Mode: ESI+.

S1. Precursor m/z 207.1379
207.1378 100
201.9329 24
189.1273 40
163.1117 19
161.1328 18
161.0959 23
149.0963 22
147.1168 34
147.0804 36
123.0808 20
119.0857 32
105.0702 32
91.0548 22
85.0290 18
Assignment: Composition C13H19O2+; not identified further. Retention 31 s.
Annotated peaks: 85.0290 C4H5O2+ (C9H14 lost); 91.0548 C7H7+ (C6H12O2 lost); 105.0702 C8H9+ (C5H10O2 lost); 119.0857 C9H11+ (C4H8O2 lost); 123.0808 C8H11O+ (C5H8O lost); 147.0804 C10H11O+ (C3H8O lost); 147.1168 C11H15+ (C2H4O2 lost); 149.0963 C10H13O+ (C3H6O lost); 161.0959 C11H13O+ (C2H6O lost); 161.1328 C12H17+ (CH2O2 lost); 163.1117 C11H15O+ (C2H4O lost); 189.1273 C13H17O+ (H2O lost); 207.1378 precursor

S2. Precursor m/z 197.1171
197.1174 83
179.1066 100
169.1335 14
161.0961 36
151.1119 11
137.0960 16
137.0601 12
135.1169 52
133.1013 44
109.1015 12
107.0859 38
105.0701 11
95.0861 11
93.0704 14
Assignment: Loliolide, C11H16O3, [M+H]+, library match (level 2). SMILES CC1(C)CC(O)CC2(C)OC(=O)C=C12. Belongs to Organoheterocyclic compounds > Benzofurans. Retention 30 s.
Annotated peaks: 93.0704 C7H9+ (C4H8O3 lost); 95.0861 C7H11+ (C4H6O3 lost); 105.0701 C8H9+ (C3H8O3 lost); 107.0859 C8H11+ (C3H6O3 lost); 109.1015 C8H13+ (C3H4O3 lost); 135.1169 C10H15+ (CH2O3 lost); 137.0601 C8H9O2+ (C3H8O lost); 137.0960 C9H13O+ (C2H4O2 lost); 151.1119 C10H15O+ (CH2O2 lost); 161.0961 C11H13O+ (2 H2O lost); 179.1066 C11H15O2+ (H2O lost); 197.1174 precursor

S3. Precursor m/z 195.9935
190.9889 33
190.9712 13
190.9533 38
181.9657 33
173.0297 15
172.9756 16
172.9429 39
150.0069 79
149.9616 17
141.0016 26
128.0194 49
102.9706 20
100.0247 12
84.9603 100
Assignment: No confident match or formula. Retention 33 s.

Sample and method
Source given for the study: environmental samples
Instrument: Q Exactive
Extract: PPL solid-phase extraction
Material: seawater dissolved organic matter
Project: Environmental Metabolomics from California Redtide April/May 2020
